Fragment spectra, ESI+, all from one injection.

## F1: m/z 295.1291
120.0809 <3> "C8H10N+" / 122.0713 <2> / 143.1183 <2> "C7H15N2O+" / 205.0978 <2> "C11H13N2O2+" / 215.1185 <2> "C13H15N2O+" / 222.1208 <2> / 231.1145 <6> / 232.0963 <2> "C13H14NO3+" / 233.1288 <5> "C13H17N2O2+" / 234.1130 <3> "C13H16NO3+" / 235.1081 <3> "C12H15N2O3+" / 249.0872 <2> "C12H13N2O4+" / 249.1241 <6> "C13H17N2O3+" / 250.1089 <2> / 259.0709 <3> / 259.1087 <8> "C14H15N2O3+" / 263.1042 <2> / 277.0833 <8> / 277.1188 <33> "C14H17N2O4+" / 277.1546 <3> / 278.1044 <4> / 295.1302 <100> "precursor"
The ion is C14H19N2O5+. Elutes at 1.4 min.

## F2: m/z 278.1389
83.0494 <2> "C5H7O+" / 95.0493 <1> "C6H7O+" / 99.0442 <1> "C5H7O2+" / 144.0661 <1> "C6H10NO3+" / 151.0630 <1> "C8H9NO2+•" / 151.0752 <1> "C9H11O2+" / 158.0813 <5> "C7H12NO3+" / 179.0697 <1> "C10H11O3+" / 188.1071 <1> "C12H14NO+" / 197.0812 <1> "C10H13O4+" / 217.1331 <1> / 225.0758 <2> / 232.0974 <1> "C13H14NO3+" / 232.1336 <2> "C14H18NO2+" / 242.1182 <1> "C15H16NO2+" / 243.0495 <1> / 243.0874 <2> / 260.0927 <1> / 260.1286 <3> "C15H18NO3+" / 260.1663 <1> / 261.1253 <2> / 278.1398 <100> "precursor"
The ion is C15H20NO4+. Elutes at 1.2 min.

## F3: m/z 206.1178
83.0495 <1> "C5H7O+" / 85.0649 <1> "C5H9O+" / 88.0759 <1> "C4H10NO+" / 99.0443 <1> "C5H7O2+" / 111.0442 <1> "C6H7O2+" / 113.0599 <2> "C6H9O2+" / 114.0551 <1> "C5H8NO2+" / 126.0552 <1> "C6H8NO2+" / 128.0708 <1> "C6H10NO2+" / 128.9508 <1> / 132.0811 <1> "C9H10N+" / 133.0887 <1> / 146.0966 <1> "C10H12N+" / 160.1125 <2> "C11H14N+" / 162.0670 <1> "C10H10O2+•" / 162.0914 <1> "C10H12NO+" / 170.0813 <1> / 178.0867 <1> "C10H12NO2+" / 188.0914 <1> / 188.1072 <3> "C12H14NO+" / 206.1177 <100> "precursor"
The ion is C12H16NO2+. Elutes at 0.8 min.

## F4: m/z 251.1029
86.0603 <1> "C4H8NO+" / 95.0496 <1> "C6H7O+" / 119.0606 <2> "C7H7N2+" / 140.0709 <1> "C7H10NO2+" / 146.0603 <1> "C9H8NO+" / 161.1071 <3> "C10H13N2+" / 163.0868 <1> "C9H11N2O+" / 189.1027 <5> "C11H13N2O+" / 190.0863 <1> "C11H12NO2+" / 205.0976 <5> "C11H13N2O2+" / 205.1351 <1> / 207.1132 <3> "C11H15N2O2+" / 215.0827 <2> "C12H11N2O2+" / 215.1183 <3> / 219.9602 <2> / 223.1081 <2> "C11H15N2O3+" / 233.0556 <2> / 233.0927 <23> "C12H13N2O3+" / 233.1289 <9> / 234.0770 <2> "C12H12NO4+" / 234.1126 <2> / 251.1036 <100> "precursor"
The ion is C12H15N2O4+. Elutes at 1.1 min.

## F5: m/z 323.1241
124.0757 <2> "C7H10NO+" / 138.0551 <3> "C7H8NO2+" / 144.0658 <3> "C6H10NO3+" / 180.1022 <5> "C10H14NO2+" / 216.1018 <3> "C13H14NO2+" / 232.0970 <2> "C13H14NO3+" / 243.1125 <2> "C14H15N2O2+" / 259.1089 <6> "C14H15N2O3+" / 260.0916 <3> "C14H14NO4+" / 261.1241 <6> "C14H17N2O3+" / 263.1033 <5> "C13H15N2O4+" / 277.1187 <9> "C14H17N2O4+" / 278.1039 <3> / 279.1357 <4> / 287.1025 <7> "C15H15N2O4+" / 291.0990 <4> / 305.0761 <4> / 305.1134 <28> "C15H17N2O5+" / 305.1501 <9> / 306.1002 <6> / 306.1436 <3> / 323.1250 <100> "precursor"
The ion is C15H19N2O6+. Elutes at 1.4 min.

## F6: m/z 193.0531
81.0337 <3> / 84.0572 <61> / 87.0265 <6> "C4H7S+" / 97.0286 <14> "C5H5O2+" / 99.0442 <3> / 115.0213 <2> / 129.0369 <3> / 143.0164 <6> "C6H7O2S+" / 147.0476 <100> "C6H11O2S+" / 157.0320 <3> / 161.0269 <16> "C6H9O3S+" / 175.0867 <2> / 193.0521 <9> "precursor"
C7H13O4S+; most likely C7H12O4S as [M+H]+. No structure assigned. Elutes at 1.0 min.

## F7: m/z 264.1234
98.0601 <1> "C5H8NO+" / 111.0442 <1> "C6H7O2+" / 134.0815 <1> "C5H12NO3+" / 144.0657 <15> "C6H10NO3+" / 158.0605 <1> "C10H8NO+" / 178.0868 <1> "C10H12NO2+" / 190.0711 <2> / 190.0877 <1> / 200.1074 <1> "C13H14NO+" / 202.1227 <1> "C13H16NO+" / 204.1025 <1> "C12H14NO2+" / 211.0598 <1> / 211.0968 <1> "C11H15O4+" / 218.1178 <3> "C13H16NO2+" / 220.1313 <1> / 228.1025 <1> "C14H14NO2+" / 229.0711 <1> / 246.0766 <1> / 246.1116 <5> / 246.1505 <1> / 247.1098 <1> / 264.1238 <100> "precursor"
The ion is C14H18NO4+. Elutes at 1.0 min.

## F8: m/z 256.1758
89.0599 <100> "C4H9O2+ (piece *CCOCCO)" / 101.0597 <3> / 133.0861 <71> "C6H13O3+ (piece *CCOCCOCCO)" / 151.0968 <6> "C6H15O4+ (piece *OCCOCCOCCO)" / 155.1182 <3> / 177.1124 <9> "C8H17O4+ (piece *CCOCCOCCOCCO)" / 182.0930 <3> / 195.1232 <5> "C8H19O5+ (piece *OCCOCCOCCOCCO)" / 211.1083 <2> / 212.1398 <6> / 238.1422 <3> / 239.1493 <83> "C10H23O6+"
Best structure, with high confidence: pentaethylene glycol, OCCOCCOCCOCCOCCO (C10H22O6, [M+NH4]+). Likely class: Organooxygen compounds. Elutes at 1.1 min.
Chance of each structure for C10H22O6 [M+NH4]+: pentaethylene glycol, OCCOCCOCCOCCOCCO, p=0.91 | not listed, p=0.09

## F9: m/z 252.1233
83.0493 <2> "C5H7O+" / 111.0442 <5> "C6H7O2+" / 124.0758 <10> "C7H10NO+" / 125.0601 <3> "C7H9O2+" / 136.0620 <4> / 146.0603 <2> "C9H8NO+" / 160.1124 <2> "C11H14N+" / 162.0917 <2> "C10H12NO+" / 188.1076 <2> "C12H14NO+" / 189.0585 <3> / 190.0863 <2> "C11H12NO2+" / 192.1020 <4> "C11H14NO2+" / 192.1387 <2> / 194.1177 <2> "C11H16NO2+" / 206.0812 <2> "C11H12NO3+" / 206.1170 <4> "C12H16NO2+" / 216.1022 <2> "C13H14NO2+" / 234.0754 <5> / 234.1126 <24> "C13H16NO3+" / 234.1465 <4> / 235.1082 <2> / 252.1237 <100> "precursor"
The ion is C13H18NO4+. Elutes at 1.2 min.

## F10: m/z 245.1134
88.0759 <10> "C4H10NO+" / 99.0442 <9> "C5H7O2+" / 102.0550 <3> / 110.0599 <3> / 125.0710 <3> / 136.0397 <7> "C7H6NO2+" / 140.0708 <8> "C7H10NO2+" / 144.0658 <18> "C6H10NO3+" / 153.0656 <4> "C7H9N2O2+" / 157.0977 <2> / 168.0657 <4> / 181.0975 <8> "C9H13N2O2+" / 185.0923 <28> "C8H13N2O3+" / 186.0766 <9> "C8H12NO4+" / 199.1084 <3> / 200.0918 <3> / 203.1029 <100> "C8H15N2O4+" / 227.1038 <4> "C10H15N2O4+" / 228.0859 <2>
The ion is C10H17N2O5+. Likely class: Carboxylic acids and derivatives. Elutes at 1.5 min.

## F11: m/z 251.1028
88.0394 <1> "C3H6NO2+" / 146.0602 <6> "C9H8NO+" / 152.0710 <1> "C8H10NO2+" / 161.1075 <6> "C10H13N2+" / 162.0919 <1> "C10H12NO+" / 189.1024 <6> "C11H13N2O+" / 190.0859 <2> "C11H12NO2+" / 191.0824 <1> "C10H11N2O2+" / 205.0978 <3> "C11H13N2O2+" / 206.0821 <1> "C11H12NO3+" / 206.1184 <1> / 207.1127 <4> "C11H15N2O2+" / 215.0825 <2> "C12H11N2O2+" / 215.1195 <2> / 219.1128 <1> / 223.1093 <2> / 233.0592 <2> / 233.0925 <22> "C12H13N2O3+" / 233.1288 <10> / 234.0767 <1> "C12H12NO4+" / 234.1133 <1> / 251.1033 <100> "precursor"
The ion is C12H15N2O4+. Elutes at 1.5 min.

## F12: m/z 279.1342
99.0443 <1> "C5H7O2+" / 149.0237 <19> "C8H5O3+" / 152.0704 <1> "C8H10NO2+" / 163.0870 <2> "C9H11N2O+" / 189.1028 <2> "C11H13N2O+" / 191.0815 <1> "C10H11N2O2+" / 207.1136 <1> "C11H15N2O2+" / 216.0678 <1> / 217.0980 <2> "C12H13N2O2+" / 217.1332 <3> "C13H17N2O+" / 219.1138 <2> "C12H15N2O2+" / 233.0946 <2> / 233.1285 <2> "C13H17N2O2+" / 235.1079 <2> "C12H15N2O3+" / 235.1442 <7> "C13H19N2O2+" / 243.1116 <2> / 247.1088 <2> "C13H15N2O3+" / 261.0879 <5> / 261.1240 <11> "C14H17N2O3+" / 261.1600 <2> / 262.1089 <1> / 279.1360 <100> "precursor"
C14H19N2O4+; most likely C14H18N2O4 as [M+H]+. No structure assigned. Elutes at 1.0 min.

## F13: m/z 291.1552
88.0759 <14> "C4H10NO+" / 99.0440 <4> "C5H7O2+" / 137.0711 <28> "C7H9N2O+" / 138.0554 <3> / 138.1024 <4> / 140.0703 <4> "C7H10NO2+" / 151.0865 <12> "C8H11N2O+" / 169.0975 <79> "C8H13N2O2+" / 179.0819 <73> "C9H11N2O2+" / 181.0976 <17> "C9H13N2O2+" / 193.0975 <100> "C10H13N2O2+" / 200.0492 <6> / 211.1080 <37> "C10H15N2O3+" / 231.1344 <5> "C10H19N2O4+" / 245.1297 <4> / 246.0550 <36> / 247.1445 <5> / 249.1449 <43> "C10H21N2O5+" / 273.0874 <5> / 273.1234 <12> / 273.1628 <8> / 274.1446 <4>
C12H23N2O6+; most likely C12H22N2O6 as [M+H]+. No structure assigned. Elutes at 1.3 min.

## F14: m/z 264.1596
98.0603 <1> / 134.0815 <1> / 144.0658 <46> "C6H10NO3+" / 190.0712 <5> / 218.1172 <1> / 246.1132 <2> / 264.1600 <100> "precursor"
The ion is C15H22NO3+. Elutes at 1.2 min.

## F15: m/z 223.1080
81.0336 <2> / 99.0443 <3> "C5H7O2+" / 113.0598 <2> / 120.0809 <3> / 136.0763 <3> "C8H10NO+" / 141.0547 <3> "C7H9O3+" / 149.0236 <77> "C8H5O3+" / 151.0872 <4> "C8H11N2O+" / 163.0864 <3> "C9H11N2O+" / 164.0707 <2> / 177.0546 <17> "C10H9O3+" / 177.1024 <11> "C10H13N2O+" / 178.0860 <3> "C10H12NO2+" / 179.0818 <10> "C9H11N2O2+" / 179.1184 <3> / 187.0863 <3> / 195.1125 <2> / 205.0634 <6> / 205.0974 <31> "C11H13N2O2+" / 205.1339 <5> / 206.0809 <4> "C11H12NO3+" / 223.1079 <100> "precursor"
The ion is C11H15N2O3+. Elutes at 1.4 min.

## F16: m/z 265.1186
144.0659 <3> "C6H10NO3+" / 145.0694 <4> / 152.0710 <1> "C8H10NO2+" / 177.1026 <1> "C10H13N2O+" / 179.0822 <1> "C9H11N2O2+" / 188.0932 <1> / 202.1080 <1> / 203.0820 <1> "C11H11N2O2+" / 203.1179 <2> "C12H15N2O+" / 204.1025 <1> "C12H14NO2+" / 205.0980 <2> "C11H13N2O2+" / 219.1148 <3> / 220.0985 <1> / 221.0937 <1> / 221.1293 <2> "C12H17N2O2+" / 229.0985 <1> "C13H13N2O2+" / 237.1236 <2> "C12H17N2O3+" / 247.0725 <2> / 247.1082 <20> "C13H15N2O3+" / 247.1443 <1> / 248.0905 <2> / 265.1197 <100> "precursor"
The ion is C13H17N2O4+. Elutes at 1.2 min.

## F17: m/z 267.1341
120.0811 <5> "C8H10N+" / 124.0759 <4> "C7H10NO+" / 179.0820 <2> "C9H11N2O2+" / 203.1181 <2> "C12H15N2O+" / 204.1021 <2> "C12H14NO2+" / 205.0981 <3> "C11H13N2O2+" / 205.1340 <2> "C12H17N2O+" / 207.0759 <1> "C10H11N2O3+" / 221.0952 <3> / 221.1302 <3> / 222.0770 <2> "C11H12NO4+" / 222.1134 <2> "C12H16NO3+" / 223.1070 <3> / 231.0770 <2> / 231.1136 <5> "C13H15N2O2+" / 235.1080 <2> "C12H15N2O3+" / 239.1038 <1> "C11H15N2O4+" / 249.0883 <8> / 249.1240 <22> "C13H17N2O3+" / 250.0206 <2> / 250.1055 <4> / 267.1353 <100> "precursor"
The ion is C13H19N2O4+. Elutes at 1.3 min.

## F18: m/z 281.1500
123.0795 <2> / 134.0968 <2> "C9H12N+" / 163.0865 <1> "C9H11N2O+" / 189.1026 <1> "C11H13N2O+" / 190.0861 <1> "C11H12NO2+" / 207.1133 <2> "C11H15N2O2+" / 217.0997 <2> / 218.0815 <2> "C12H12NO3+" / 219.1135 <3> "C12H15N2O2+" / 221.0922 <2> "C11H13N2O3+" / 235.1090 <5> "C12H15N2O3+" / 235.1450 <1> "C13H19N2O2+" / 236.0929 <1> "C12H14NO4+" / 237.1237 <2> "C12H17N2O3+" / 245.0931 <4> / 245.1290 <15> "C14H17N2O2+" / 263.0684 <1> / 263.1032 <17> / 263.1396 <18> "C14H19N2O3+" / 264.0840 <3> / 264.1254 <2> / 281.1513 <100> "precursor"
The ion is C14H21N2O4+. Elutes at 1.5 min.

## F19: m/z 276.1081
81.0338 <2> / 84.0446 <4> / 96.0446 <5> "C5H6NO+" / 97.0286 <2> / 98.0602 <6> "C5H8NO+" / 99.0444 <3> / 109.0286 <3> / 114.0552 <3> / 126.0551 <17> "C6H8NO2+" / 127.0391 <3> / 138.0552 <100> "C7H8NO2+" / 144.0658 <19> "C6H10NO3+" / 168.0657 <17> "C8H10NO3+" / 181.0861 <3> / 186.0764 <12> "C8H12NO4+" / 195.0645 <4> / 223.0958 <4> / 230.1185 <3> / 241.0694 <4> / 241.1070 <4> / 258.1503 <4> / 259.0811 <3>
The ion is C11H18NO7+. Likely class: Organooxygen compounds. Elutes at 1.5 min.

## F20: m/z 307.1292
83.0494 <1> "C5H7O+" / 99.0441 <1> "C5H7O2+" / 110.0603 <1> "C6H8NO+" / 124.0762 <1> "C7H10NO+" / 137.0601 <1> "C8H9O2+" / 163.0751 <1> "C10H11O2+" / 168.0658 <1> "C8H10NO3+" / 219.1125 <1> "C12H15N2O2+" / 243.1137 <1> "C14H15N2O2+" / 245.1285 <2> "C14H17N2O2+" / 247.1086 <1> "C13H15N2O3+" / 261.0869 <1> "C13H13N2O4+" / 261.1247 <2> "C14H17N2O3+" / 263.1411 <2> / 263.1758 <1> / 271.1085 <2> "C15H15N2O3+" / 272.0891 <1> / 289.0823 <2> / 289.1192 <11> "C15H17N2O4+" / 289.1548 <2> / 290.1059 <1> / 307.1299 <100> "precursor"
The ion is C15H19N2O5+. Elutes at 1.1 min.

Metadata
Source given for the study: Ocean Environmental Samples
Instrument: Q Exactive
Study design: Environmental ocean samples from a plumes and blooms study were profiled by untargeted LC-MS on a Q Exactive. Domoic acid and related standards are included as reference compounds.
Method: Q Exactive LC-MS
Data set: 220420 PlumesBlooms EnvMetabOrbi
MassIVE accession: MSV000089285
